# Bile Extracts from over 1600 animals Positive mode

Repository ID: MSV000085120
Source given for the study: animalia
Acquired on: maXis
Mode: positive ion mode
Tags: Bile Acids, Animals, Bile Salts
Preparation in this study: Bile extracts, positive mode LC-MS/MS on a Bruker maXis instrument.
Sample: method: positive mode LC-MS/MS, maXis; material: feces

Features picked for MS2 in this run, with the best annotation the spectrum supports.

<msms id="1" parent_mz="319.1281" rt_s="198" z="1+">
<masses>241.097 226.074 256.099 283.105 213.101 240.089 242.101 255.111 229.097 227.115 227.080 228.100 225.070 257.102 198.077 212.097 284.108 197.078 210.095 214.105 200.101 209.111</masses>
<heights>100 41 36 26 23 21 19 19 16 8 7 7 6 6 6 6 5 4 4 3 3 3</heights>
<annotation>"C14H13N2O2+ (C2H6O3 lost)" "" "C15H14NO3+ (CH5NO2 lost)" "C16H15N2O3+ (2 H2O lost)" "C13H13N2O+ (C3H6O4 lost)" "" "" "C15H15N2O2+ (CH2O2 + H2O lost)" "C13H13N2O2+ (C3H6O3 lost)" "" "" "C14H14NO2+ (C2H5NO3 lost)" "" "" "C9H12NO4+ (C7H7NO lost)" "" "" "" "" "" "" ""</annotation>
</msms>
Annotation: Ion C16H19N2O5+, likely [M+H]+ of C16H18N2O5; structure open.
Chance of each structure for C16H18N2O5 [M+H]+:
  C=CC1=C(C)C(O)(C=C2NC(=O)C(CCC(=O)O)=C2C)NC1=O: 0.10
  C=CC1=C(C)C(=O)NC1(O)C=C1NC(=O)C(CCC(=O)O)=C1C: 0.08
  C=CC1=C(C)C(=O)NC1=CC1(O)NC(=O)C(CCC(=O)O)=C1C: 0.05
  not listed: 0.77

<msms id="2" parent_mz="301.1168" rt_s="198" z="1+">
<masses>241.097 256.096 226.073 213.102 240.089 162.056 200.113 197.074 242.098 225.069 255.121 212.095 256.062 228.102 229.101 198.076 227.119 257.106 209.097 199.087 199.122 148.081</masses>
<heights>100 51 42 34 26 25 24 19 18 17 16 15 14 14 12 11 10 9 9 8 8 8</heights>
<annotation>"C14H13N2O2+ (C2H4O2 lost)" "C15H14NO3+ (CH3NO lost)" "" "C13H13N2O+ (C3H4O3 lost)" "" "C9H8NO2+ (C7H9NO2 lost)" "" "" "" "" "" "" "C14H10NO4+ (C2H7N lost)" "C14H14NO2+ (C2H3NO2 lost)" "" "C9H12NO4+ (C7H5N lost)" "C14H15N2O+ (C2H2O3 lost)" "" "C15H13O+ (CH4N2O3 lost)" "C12H11N2O+ (C4H6O3 lost)" "C13H15N2+ (C3H2O4 lost)" ""</annotation>
</msms>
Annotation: Composition C16H17N2O4+; not identified further.
Chance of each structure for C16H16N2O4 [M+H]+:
  C=CC1=C(C)C(=CC2=NC(=O)C(CCC(=O)O)=C2C)NC1=O: 0.14
  CCc1cc(=O)n(C)c2c1C(=O)C1=C(NC(O)C=C1C)C2=O: 0.04
  not listed: 0.82

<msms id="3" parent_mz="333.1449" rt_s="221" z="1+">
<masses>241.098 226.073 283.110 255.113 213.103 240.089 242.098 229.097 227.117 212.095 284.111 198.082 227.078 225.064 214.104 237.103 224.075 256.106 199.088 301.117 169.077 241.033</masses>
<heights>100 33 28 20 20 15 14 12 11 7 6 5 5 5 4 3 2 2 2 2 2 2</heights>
<annotation>"C14H13N2O2+ (C3H8O3 lost)" "" "C16H15N2O3+ (CH6O2 lost)" "C15H15N2O2+ (C2H6O3 lost)" "C13H13N2O+ (C4H8O4 lost)" "" "" "C13H13N2O2+ (C4H8O3 lost)" "C14H15N2O+ (C3H6O4 lost)" "" "" "" "" "" "" "" "" "" "" "" "" ""</annotation>
</msms>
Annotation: Ion C17H21N2O5+, likely [M+H]+ of C17H20N2O5; structure open.

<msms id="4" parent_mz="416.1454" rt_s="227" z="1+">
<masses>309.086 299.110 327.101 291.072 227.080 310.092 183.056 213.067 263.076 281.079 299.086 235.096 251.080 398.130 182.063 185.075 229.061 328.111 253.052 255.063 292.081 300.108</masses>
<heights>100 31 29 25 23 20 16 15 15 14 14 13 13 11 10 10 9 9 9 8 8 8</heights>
<annotation>"C20H14NaO2+ (C3H9NO3 lost)" "" "" "" "" "" "" "" "" "" "C15H16NaO5+ (C8H7N lost)" "C13H15O4+ (C10H8NNaO lost)" "" "" "" "" "C15H10NaO+ (C8H13NO4 lost)" "" "" "" "" ""</annotation>
</msms>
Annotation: Composition C23H23NNaO5+; not identified further. This ion alone may not settle the call.

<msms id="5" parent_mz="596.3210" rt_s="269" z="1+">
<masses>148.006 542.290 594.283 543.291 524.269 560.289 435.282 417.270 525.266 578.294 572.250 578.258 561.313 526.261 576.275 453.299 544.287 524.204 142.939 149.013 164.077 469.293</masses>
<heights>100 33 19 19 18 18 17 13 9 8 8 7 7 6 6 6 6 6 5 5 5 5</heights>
<annotation>"C4H6NO3S+" "" "" "C26H48NaO8S+ (C3H3N lost)" "" "" "" "" "" "" "" "" "" "" "" "" "C25H47NNaO8S+ (C4H4 lost)" "" "" "" "" ""</annotation>
</msms>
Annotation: Composition C29H51NNaO8S+; not identified further. Likely class: Steroids and steroid derivatives.

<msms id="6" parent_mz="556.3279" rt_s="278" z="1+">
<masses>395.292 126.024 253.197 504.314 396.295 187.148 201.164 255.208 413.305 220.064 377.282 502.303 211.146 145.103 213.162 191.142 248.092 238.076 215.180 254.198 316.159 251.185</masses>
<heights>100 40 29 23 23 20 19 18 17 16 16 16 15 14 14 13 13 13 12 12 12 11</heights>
<annotation>"C27H39O2+ (C2H11NO5S lost)" "" "" "" "" "C14H19+" "C15H21+" "C19H27+" "" "C8H14NO4S+" "C27H37O+ (C2H13NO6S lost)" "C29H44NO4S+ (3 H2O lost)" "" "C8H17S+" "C16H21+" "C13H19O+" "C13H14NO4+" "" "C16H23+" "" "C15H26NO4S+" ""</annotation>
</msms>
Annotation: Composition C29H50NO7S+; not identified further. Likely class: Steroids and steroid derivatives.

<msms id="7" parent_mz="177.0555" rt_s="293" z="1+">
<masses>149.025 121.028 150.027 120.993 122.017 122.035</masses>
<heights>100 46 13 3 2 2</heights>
<annotation>"C8H5O3+ (C2H4 lost)" "C7H5O2+ (C3H4O lost)" "" "" "" ""</annotation>
</msms>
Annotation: Composition C10H9O3+; not identified further.
Chance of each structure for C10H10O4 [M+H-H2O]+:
  Monoethyl phthalate, CCOC(=O)c1ccccc1C(=O)O: 0.35
  not listed: 0.65

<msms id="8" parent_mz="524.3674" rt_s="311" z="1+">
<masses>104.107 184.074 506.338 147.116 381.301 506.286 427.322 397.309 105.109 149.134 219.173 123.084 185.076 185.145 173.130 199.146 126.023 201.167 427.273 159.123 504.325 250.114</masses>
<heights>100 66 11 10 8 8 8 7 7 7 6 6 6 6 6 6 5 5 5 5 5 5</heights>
<annotation>"C5H14NO+" "" "" "C11H15+" "C23H41O4+ (C3H14NO3P lost)" "" "" "" "" "" "C15H23O+" "" "" "" "" "C15H19+" "" "" "" "" "" ""</annotation>
</msms>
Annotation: Lipid: LPC 18:0 (C26H54NO7P, [M+H]+).

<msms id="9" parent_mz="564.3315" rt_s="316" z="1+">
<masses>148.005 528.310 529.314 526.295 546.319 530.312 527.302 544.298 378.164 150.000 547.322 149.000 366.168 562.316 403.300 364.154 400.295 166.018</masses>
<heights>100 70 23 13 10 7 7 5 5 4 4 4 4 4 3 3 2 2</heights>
<annotation>"" "" "" "" "C29H49NNaO5S+ (H2O lost)" "" "" "" "" "" "" "" "" "" "" "" "" ""</annotation>
</msms>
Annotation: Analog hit: Taurodeoxycholic acid | CC(CCC(=O)NCCS(=O)(=O)O)C1CCC2C3CCC4CC(O)CCC4(C)C3CC(O)C12C | [M+Na]+ | delta +42.0470 | +C3H6. 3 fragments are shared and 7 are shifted. Likely C29H51NO6S, observed as [M+Na]+. The scaffold is a hypothesis.

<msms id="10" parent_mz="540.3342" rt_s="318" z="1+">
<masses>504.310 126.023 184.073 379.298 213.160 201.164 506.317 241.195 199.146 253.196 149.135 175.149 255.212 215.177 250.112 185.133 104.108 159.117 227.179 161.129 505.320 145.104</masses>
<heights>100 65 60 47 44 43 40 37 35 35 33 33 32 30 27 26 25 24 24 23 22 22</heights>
<annotation>"C29H46NO4S+ (2 H2O lost)" "C2H8NO3S+" "" "C27H39O+ (C2H11NO5S lost)" "" "C15H21+" "" "C18H25+" "C15H19+" "" "" "C13H19+" "" "C16H23+" "C10H20NO4S+" "C14H17+" "C5H14NO+" "C12H15+" "C17H23+" "" "" "C8H17S+"</annotation>
</msms>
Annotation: Level 4: C29H50NO6S+.

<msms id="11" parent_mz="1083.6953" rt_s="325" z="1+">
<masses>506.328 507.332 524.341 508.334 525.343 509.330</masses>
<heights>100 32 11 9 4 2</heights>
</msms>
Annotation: Composition C58H103N2O12S2+; not identified further. Likely class: Steroids and steroid derivatives.
Chance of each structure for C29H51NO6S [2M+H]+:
  3alpha,7alpha-dihydroxy-5beta-cholestan-26-oyl taurine, CC(CCCC(C)C1CCC2C3C(O)CC4CC(O)CCC4(C)C3CCC12C)C(=O)NCCS(=O)(=O)O: 0.30
  not listed: 0.70

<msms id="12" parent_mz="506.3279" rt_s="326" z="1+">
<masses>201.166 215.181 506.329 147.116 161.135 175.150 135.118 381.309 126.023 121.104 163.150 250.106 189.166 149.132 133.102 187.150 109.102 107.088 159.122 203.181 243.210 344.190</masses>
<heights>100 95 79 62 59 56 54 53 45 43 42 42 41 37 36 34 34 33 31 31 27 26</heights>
<annotation>"C12H25S+" "" "C29H48NO4S+ precursor" "C11H15+" "C9H21S+" "C10H23S+" "C10H15+" "" "C2H8NO3S+" "" "" "C13H16NO4+" "C11H25S+" "C11H17+" "C10H13+" "C11H23S+" "C8H13+" "" "" "C12H27S+" "C18H27+" "C17H30NO4S+ (C12H18 lost)"</annotation>
</msms>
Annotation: Composition C29H48NO4S+; not identified further. Likely class: Steroids and steroid derivatives.

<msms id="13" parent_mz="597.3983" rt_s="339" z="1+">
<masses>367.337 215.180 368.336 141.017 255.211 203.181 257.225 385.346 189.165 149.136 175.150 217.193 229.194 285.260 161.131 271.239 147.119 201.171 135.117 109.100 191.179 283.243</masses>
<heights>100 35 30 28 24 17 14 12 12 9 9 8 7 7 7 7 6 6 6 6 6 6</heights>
<annotation>"C27H43+" "C16H23+" "" "C6H5O4+" "C19H27+" "C15H23+" "C19H29+" "C27H45O+" "C14H21+" "" "" "C16H25+" "C17H25+" "C21H33+" "C12H17+" "C20H31+" "" "" "C10H15+" "C8H13+" "C14H23+" "C21H31+"</annotation>
</msms>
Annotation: Ion C33H57O9+, likely [M+H]+ of C33H56O9; structure open. Likely class: Steroids and steroid derivatives.

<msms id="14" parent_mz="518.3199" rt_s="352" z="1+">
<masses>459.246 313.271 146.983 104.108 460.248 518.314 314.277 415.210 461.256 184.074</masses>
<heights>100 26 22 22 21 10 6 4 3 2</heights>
<annotation>"C21H41NaO7P+ (C3H9N lost)" "C19H37O3+" "" "C5H14NO+" "" "" "" "" "" ""</annotation>
</msms>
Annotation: Lipid LPC 16:0 (C24H50NO7P, [M+Na]+); chains and positions are not fixed.

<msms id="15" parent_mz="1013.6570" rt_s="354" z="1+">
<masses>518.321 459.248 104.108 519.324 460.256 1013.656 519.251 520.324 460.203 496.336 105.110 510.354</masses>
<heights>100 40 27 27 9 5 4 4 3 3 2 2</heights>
<annotation>"" "" "C5H14NO+" "" "" "C48H100N2NaO14P2+ precursor" "" "" "" "" "" ""</annotation>
</msms>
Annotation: Composition C48H100N2NaO14P2+; not identified further. Likely class: Glycerophospholipids.

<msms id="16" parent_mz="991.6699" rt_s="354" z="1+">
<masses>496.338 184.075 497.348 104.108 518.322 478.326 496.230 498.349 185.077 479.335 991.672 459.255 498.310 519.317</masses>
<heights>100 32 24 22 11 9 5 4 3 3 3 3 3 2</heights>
<annotation>"" "" "" "C5H14NO+" "" "" "" "" "" "" "C48H101N2O14P2+ precursor" "" "" ""</annotation>
</msms>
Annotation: Composition C48H101N2O14P2+; not identified further. Likely class: Glycerophospholipids.

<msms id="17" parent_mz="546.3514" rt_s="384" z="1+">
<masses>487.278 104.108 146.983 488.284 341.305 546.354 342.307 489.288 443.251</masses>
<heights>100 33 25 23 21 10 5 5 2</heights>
<annotation>"C23H45NaO7P+ (C3H9N lost)" "C5H14NO+" "" "" "C21H41O3+" "C26H54NNaO7P+ precursor" "" "" "C21H41NaO6P+ (C5H13NO lost)"</annotation>
</msms>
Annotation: Lipid LPC 18:0 (C26H54NO7P, [M+Na]+), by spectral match. Class: lysophosphatidylcholine.

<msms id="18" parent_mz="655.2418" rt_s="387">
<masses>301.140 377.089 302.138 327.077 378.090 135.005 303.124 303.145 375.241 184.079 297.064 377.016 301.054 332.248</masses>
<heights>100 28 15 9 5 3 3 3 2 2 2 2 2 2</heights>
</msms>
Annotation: Not annotated.

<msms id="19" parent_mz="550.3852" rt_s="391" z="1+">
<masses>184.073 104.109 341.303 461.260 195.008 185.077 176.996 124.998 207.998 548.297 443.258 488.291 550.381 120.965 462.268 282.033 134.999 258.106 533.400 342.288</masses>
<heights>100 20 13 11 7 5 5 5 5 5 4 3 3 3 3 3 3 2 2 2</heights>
<annotation>"C5H15NO4P+" "" "C21H41O3+" "" "" "" "C5H6O5P+" "" "" "" "" "" "C28H57NO7P+ precursor" "" "" "" "" "" "" ""</annotation>
</msms>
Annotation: Lipid LPC 20:1 (C28H56NO7P, [M+H]+); chains and positions are not fixed.

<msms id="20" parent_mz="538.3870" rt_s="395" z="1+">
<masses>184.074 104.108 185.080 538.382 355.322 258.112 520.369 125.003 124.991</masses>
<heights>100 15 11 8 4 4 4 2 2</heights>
<annotation>"" "C5H14NO+" "" "C27H57NO7P+ precursor" "C22H43O3+ (C5H14NO4P lost)" "" "" "" ""</annotation>
</msms>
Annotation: Lipid: LPC 19:0 (C27H56NO7P, [M+H]+).

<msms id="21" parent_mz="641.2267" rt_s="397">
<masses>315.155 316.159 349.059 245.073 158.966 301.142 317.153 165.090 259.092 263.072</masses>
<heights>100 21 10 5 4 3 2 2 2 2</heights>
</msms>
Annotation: Unknown.

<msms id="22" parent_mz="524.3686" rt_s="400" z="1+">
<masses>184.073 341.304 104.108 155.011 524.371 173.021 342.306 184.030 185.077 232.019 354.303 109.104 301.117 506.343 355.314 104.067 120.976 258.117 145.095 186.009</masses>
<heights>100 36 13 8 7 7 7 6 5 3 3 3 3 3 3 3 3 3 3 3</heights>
<annotation>"C5H15NO4P+" "C21H41O3+ (C5H14NO4P lost)" "C5H14NO+" "" "C26H55NO7P+ precursor" "C3H10O6P+" "" "" "" "" "" "" "" "" "" "" "" "" "" ""</annotation>
</msms>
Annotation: Composition C26H55NO7P+; not identified further. Likely class: Glycerophospholipids.

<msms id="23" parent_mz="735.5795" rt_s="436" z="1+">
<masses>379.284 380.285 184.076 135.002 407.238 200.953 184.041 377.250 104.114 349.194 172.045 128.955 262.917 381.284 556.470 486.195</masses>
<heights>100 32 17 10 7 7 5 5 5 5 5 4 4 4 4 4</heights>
<annotation>"" "" "" "" "C21H36NaO6+" "" "" "" "" "" "" "" "" "C19H41O7+" "" ""</annotation>
</msms>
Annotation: Composition C42H80NaO8+; not identified further.

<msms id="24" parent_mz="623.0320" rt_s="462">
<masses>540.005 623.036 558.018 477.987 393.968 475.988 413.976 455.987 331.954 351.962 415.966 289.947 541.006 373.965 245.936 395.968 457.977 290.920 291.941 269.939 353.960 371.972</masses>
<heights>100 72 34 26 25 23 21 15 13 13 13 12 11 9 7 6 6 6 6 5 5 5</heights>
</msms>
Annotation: Not annotated.

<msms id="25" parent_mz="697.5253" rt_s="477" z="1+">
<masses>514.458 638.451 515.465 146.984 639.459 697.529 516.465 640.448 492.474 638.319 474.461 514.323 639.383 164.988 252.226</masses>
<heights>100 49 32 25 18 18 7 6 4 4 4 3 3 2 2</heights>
<annotation>"" "C34H66NNaO6P+ (C3H9N lost)" "" "C4H4O4P+" "" "C37H75N2NaO6P+ precursor" "" "" "" "" "" "" "" "" ""</annotation>
</msms>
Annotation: Lipid SM 32:1;O2 (C37H75N2O6P, [M+Na]+); chains and positions are not fixed.
